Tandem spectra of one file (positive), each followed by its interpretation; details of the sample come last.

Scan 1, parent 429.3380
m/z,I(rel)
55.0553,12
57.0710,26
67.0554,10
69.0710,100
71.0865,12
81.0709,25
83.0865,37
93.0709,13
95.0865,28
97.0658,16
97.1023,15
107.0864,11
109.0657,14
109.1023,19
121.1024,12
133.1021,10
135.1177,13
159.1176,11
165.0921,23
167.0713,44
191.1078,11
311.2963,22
Tentative: Ergosterol peroxide (C28H44O3, [M+H]+), CC(C)C(C)C=CC(C)C1CCC2C1(C)CCC1C23C=CC2(CC(O)CCC12C)OO3, or a close isomer. tR 457 s.
Peak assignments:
- m/z 311.2963 C20H39O2+
- m/z 191.1078 C12H15O2+
- m/z 159.1176 C12H15+
- m/z 135.1177 C10H15+
- m/z 133.1021 C10H13+
- m/z 109.1023 C8H13+
- m/z 107.0864 C8H11+
- m/z 97.1023 C7H13+
- m/z 97.0658 C6H9O+
- m/z 95.0865 C7H11+
- m/z 93.0709 C7H9+
- m/z 83.0865 C6H11+
- m/z 81.0709 C6H9+
- m/z 71.0865 C5H11+
- m/z 69.0710 C5H9+
- m/z 67.0554 C5H7+
- m/z 57.0710 C4H9+
- m/z 55.0553 C4H7+

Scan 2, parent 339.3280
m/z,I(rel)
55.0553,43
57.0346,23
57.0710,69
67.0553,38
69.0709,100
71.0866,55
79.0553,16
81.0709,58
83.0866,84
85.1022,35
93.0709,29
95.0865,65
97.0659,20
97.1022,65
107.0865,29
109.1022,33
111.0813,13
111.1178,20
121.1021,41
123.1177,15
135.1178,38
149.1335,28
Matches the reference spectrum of FA 22:1: C22H42O2, ion [M+H]+. tR 454 s.
Peak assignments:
- m/z 149.1335 C11H17+
- m/z 135.1178 C10H15+
- m/z 123.1177 C9H15+
- m/z 111.1178 C8H15+
- m/z 111.0813 C7H11O+
- m/z 109.1022 C8H13+
- m/z 107.0865 C8H11+
- m/z 97.1022 C7H13+
- m/z 97.0659 C6H9O+
- m/z 95.0865 C7H11+
- m/z 93.0709 C7H9+
- m/z 85.1022 C6H13+
- m/z 83.0866 C6H11+
- m/z 81.0709 C6H9+
- m/z 79.0553 C6H7+
- m/z 71.0866 C5H11+
- m/z 69.0709 C5H9+
- m/z 67.0553 C5H7+
- m/z 57.0710 C4H9+
- m/z 57.0346 C3H5O+
- m/z 55.0553 C4H7+

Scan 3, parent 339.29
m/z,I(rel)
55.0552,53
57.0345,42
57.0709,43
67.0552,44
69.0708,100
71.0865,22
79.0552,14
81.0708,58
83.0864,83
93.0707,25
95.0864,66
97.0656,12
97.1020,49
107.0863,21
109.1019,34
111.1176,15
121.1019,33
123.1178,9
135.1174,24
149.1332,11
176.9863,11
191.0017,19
MG 18:1, C21H40O4, [M+H-H2O]+ (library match). Belongs to monoacylglycerol. tR 443 s.
Peak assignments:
- m/z 149.1332 C11H17+
- m/z 135.1174 C10H15+
- m/z 123.1178 C9H15+
- m/z 111.1176 C8H15+
- m/z 109.1019 C8H13+
- m/z 107.0863 C8H11+
- m/z 97.1020 C7H13+
- m/z 97.0656 C6H9O+
- m/z 95.0864 C7H11+
- m/z 93.0707 C7H9+
- m/z 83.0864 C6H11+
- m/z 81.0708 C6H9+
- m/z 79.0552 C6H7+
- m/z 71.0865 C5H11+
- m/z 69.0708 C5H9+
- m/z 67.0552 C5H7+
- m/z 57.0709 C4H9+
- m/z 57.0345 C3H5O+
- m/z 55.0552 C4H7+

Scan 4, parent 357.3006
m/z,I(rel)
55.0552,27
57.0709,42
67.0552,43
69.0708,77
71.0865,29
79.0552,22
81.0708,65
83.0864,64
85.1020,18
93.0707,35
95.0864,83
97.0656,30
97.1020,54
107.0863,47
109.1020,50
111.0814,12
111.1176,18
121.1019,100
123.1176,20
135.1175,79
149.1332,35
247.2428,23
C21H40O4, seen as [M+H]+: MG 18:1. Compound class: monoacylglycerol. tR 449 s.
Peak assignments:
- m/z 247.2428 C18H31+
- m/z 149.1332 C11H17+
- m/z 135.1175 C10H15+
- m/z 123.1176 C9H15+
- m/z 111.1176 C8H15+
- m/z 111.0814 C7H11O+
- m/z 109.1020 C8H13+
- m/z 107.0863 C8H11+
- m/z 97.1020 C7H13+
- m/z 97.0656 C6H9O+
- m/z 95.0864 C7H11+
- m/z 93.0707 C7H9+
- m/z 85.1020 C6H13+
- m/z 83.0864 C6H11+
- m/z 81.0708 C6H9+
- m/z 79.0552 C6H7+
- m/z 71.0865 C5H11+
- m/z 69.0708 C5H9+
- m/z 67.0552 C5H7+
- m/z 57.0709 C4H9+
- m/z 55.0552 C4H7+

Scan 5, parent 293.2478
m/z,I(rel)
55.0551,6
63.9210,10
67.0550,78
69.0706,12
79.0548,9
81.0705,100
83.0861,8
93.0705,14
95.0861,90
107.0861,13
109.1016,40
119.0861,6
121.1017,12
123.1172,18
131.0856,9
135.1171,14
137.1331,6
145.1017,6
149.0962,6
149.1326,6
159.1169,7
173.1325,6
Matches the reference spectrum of FA 18:3 methyl ester: C19H32O2, ion [M+H]+. tR 446 s.
Peak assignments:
- m/z 159.1169 C12H15+
- m/z 149.1326 C11H17+
- m/z 149.0962 C10H13O+
- m/z 145.1017 C11H13+
- m/z 137.1331 C10H17+
- m/z 135.1171 C10H15+
- m/z 131.0856 C10H11+
- m/z 123.1172 C9H15+
- m/z 119.0861 C9H11+
- m/z 109.1016 C8H13+
- m/z 107.0861 C8H11+
- m/z 95.0861 C7H11+
- m/z 93.0705 C7H9+
- m/z 83.0861 C6H11+
- m/z 81.0705 C6H9+
- m/z 79.0548 C6H7+
- m/z 69.0706 C5H9+
- m/z 67.0550 C5H7+
- m/z 55.0551 C4H7+

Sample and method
Organism or sample type: Euphorbiaceae
Instrument: Q-Exactive Plus
Study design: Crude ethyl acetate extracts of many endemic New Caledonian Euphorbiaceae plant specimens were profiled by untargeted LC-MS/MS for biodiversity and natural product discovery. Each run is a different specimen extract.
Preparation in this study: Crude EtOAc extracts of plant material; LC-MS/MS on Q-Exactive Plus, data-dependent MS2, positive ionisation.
Method: Q-Exactive Plus, ddMS2, positive mode
Extract: ethyl acetate
Material: plant crude extract
Setting: New Caledonia
Data set: New Caledonian Euphorbiaceae part2
MassIVE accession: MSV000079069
